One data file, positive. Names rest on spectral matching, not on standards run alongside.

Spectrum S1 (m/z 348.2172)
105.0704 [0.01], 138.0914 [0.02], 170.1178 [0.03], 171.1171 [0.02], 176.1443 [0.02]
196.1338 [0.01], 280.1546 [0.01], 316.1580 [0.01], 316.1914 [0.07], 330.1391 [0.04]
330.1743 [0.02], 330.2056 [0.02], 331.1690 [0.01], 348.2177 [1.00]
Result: Fragments: 316.1914 C19H26NO3+, 170.1178 C9H16NO2+, 138.0914 C8H12NO+. Ion formula C20H30NO4+; adduct and structure open. Confidence 1.00. Elutes at 271 s.

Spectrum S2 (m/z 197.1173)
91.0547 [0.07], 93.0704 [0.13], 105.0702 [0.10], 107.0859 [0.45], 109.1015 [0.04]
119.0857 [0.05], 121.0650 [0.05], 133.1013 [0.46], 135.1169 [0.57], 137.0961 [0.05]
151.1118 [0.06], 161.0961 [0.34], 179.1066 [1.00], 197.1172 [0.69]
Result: Loliolide, C11H16O3, [M+H]+, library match (level 2). SMILES CC1(C)CC(O)CC2(C)OC(=O)C=C12. (Organoheterocyclic compounds / Benzofurans). Elutes at 272 s.

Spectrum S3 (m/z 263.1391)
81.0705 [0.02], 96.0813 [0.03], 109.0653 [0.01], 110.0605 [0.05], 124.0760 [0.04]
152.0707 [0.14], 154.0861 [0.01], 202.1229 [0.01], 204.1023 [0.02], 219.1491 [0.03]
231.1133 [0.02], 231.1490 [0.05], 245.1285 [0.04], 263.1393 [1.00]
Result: Ion formula C14H19N2O3+; adduct and structure open. Confidence 0.98. Elutes at 275 s.

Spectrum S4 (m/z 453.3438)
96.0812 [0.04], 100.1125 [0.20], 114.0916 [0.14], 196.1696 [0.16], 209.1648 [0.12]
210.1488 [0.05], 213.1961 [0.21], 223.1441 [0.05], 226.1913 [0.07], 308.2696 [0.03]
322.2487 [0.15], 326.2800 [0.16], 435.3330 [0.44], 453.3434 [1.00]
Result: C24H45N4O4+; most likely C24H44N4O4 as [M+H]+. No structure assigned. Class: Lactams. Confidence 0.99. Elutes at 276 s.
Possible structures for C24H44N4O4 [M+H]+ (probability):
  O=C1CCCCCNC(=O)CCCCCNC(=O)CCCCC(=O)NCCCCCCN1 (in silico) (0.09)
  O=C1CCCCC(=O)NCCCCCCNC(=O)CCCCC(=O)NCCCCCCN1 (0.08)
  O=C1CCCCCNC(=O)CCCCCNC(=O)CCCCCNC(=O)CCCCCN1 (0.06)
  other (0.77)

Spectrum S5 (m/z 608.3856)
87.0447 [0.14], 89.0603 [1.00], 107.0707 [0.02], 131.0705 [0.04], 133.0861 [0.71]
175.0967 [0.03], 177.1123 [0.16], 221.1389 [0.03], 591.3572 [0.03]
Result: Main product ions: 177.1123 C8H17O4+, 89.0603 C4H9O2+, 87.0447 C4H7O2+. Formula C26H54O14, ion [M+NH4]+. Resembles HO-PEG13-OH (OCCOCCOCCOCCOCCOCCOCCOCCOCCOCCOCCOCCOCCO) but not peak for peak; possibly an isomer. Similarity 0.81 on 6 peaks. Elutes at 278 s.

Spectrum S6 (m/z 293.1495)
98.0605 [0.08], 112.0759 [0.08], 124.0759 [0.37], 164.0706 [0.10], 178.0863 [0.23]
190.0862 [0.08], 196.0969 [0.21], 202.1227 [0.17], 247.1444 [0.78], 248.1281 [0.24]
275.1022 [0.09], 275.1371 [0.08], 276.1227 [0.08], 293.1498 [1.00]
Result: Ion formula C15H21N2O4+; adduct and structure open. Confidence 0.99. Elutes at 280 s.

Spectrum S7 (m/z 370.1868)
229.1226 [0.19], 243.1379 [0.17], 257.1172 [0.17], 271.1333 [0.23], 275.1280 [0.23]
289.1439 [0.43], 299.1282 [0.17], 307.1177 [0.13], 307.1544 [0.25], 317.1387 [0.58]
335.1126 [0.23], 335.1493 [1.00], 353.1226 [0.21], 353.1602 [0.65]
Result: C18H28NO7+; most likely C18H24O7 as [M+NH4]+. No structure assigned. Confidence 0.97. Elutes at 283 s.

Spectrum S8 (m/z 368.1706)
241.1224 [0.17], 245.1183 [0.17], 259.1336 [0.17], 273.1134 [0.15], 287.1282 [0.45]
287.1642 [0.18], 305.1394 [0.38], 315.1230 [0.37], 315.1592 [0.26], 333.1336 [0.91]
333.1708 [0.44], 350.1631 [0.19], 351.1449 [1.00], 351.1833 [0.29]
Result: Ion formula C18H26NO7+; adduct and structure open. Confidence 1.00. Elutes at 284 s.

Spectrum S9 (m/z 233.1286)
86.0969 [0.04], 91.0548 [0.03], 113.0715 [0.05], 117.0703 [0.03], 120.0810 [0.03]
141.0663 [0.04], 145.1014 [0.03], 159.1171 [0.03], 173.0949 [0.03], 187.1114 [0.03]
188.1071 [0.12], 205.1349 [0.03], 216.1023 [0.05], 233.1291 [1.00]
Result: Ion formula C13H17N2O2+; adduct and structure open. Confidence 0.99. Elutes at 285 s.

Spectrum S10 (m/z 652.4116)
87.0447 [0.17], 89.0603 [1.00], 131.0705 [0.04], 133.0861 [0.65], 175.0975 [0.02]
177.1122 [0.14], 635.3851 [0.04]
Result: Fragment formulas: 635.3851 C28H59O15+, 177.1122 C8H17O4+, 175.0975 C8H15O4+, 131.0705 C6H11O3+, 89.0603 C4H9O2+, 87.0447 C4H7O2+. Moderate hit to HO-PEG14-OH, OCCOCCOCCOCCOCCOCCOCCOCCOCCOCCOCCOCCOCCOCCO; C28H58O15 as [M+NH4]+. The formula is firmer than the structure. Elutes at 287 s.

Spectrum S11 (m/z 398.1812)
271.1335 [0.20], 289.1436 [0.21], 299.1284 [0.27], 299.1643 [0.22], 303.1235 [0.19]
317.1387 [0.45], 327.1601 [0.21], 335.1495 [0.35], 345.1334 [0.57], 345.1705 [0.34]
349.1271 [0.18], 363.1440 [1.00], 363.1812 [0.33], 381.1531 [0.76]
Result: C19H28NO8+; most likely C19H24O8 as [M+NH4]+. No structure assigned. Confidence 0.96. Elutes at 288 s.

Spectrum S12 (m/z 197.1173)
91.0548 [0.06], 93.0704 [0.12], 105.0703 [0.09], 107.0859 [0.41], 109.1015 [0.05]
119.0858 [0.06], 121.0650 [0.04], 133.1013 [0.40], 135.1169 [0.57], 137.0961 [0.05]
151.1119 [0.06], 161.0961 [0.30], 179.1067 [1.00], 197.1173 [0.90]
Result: Neutral formula C11H16O3 ([M+H]+); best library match Loliolide, SMILES CC1(C)CC(O)CC2(C)OC(=O)C=C12. Elutes at 291 s.

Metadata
Source given for the study: environmental samples
Mass spectrometer: Q Exactive
Study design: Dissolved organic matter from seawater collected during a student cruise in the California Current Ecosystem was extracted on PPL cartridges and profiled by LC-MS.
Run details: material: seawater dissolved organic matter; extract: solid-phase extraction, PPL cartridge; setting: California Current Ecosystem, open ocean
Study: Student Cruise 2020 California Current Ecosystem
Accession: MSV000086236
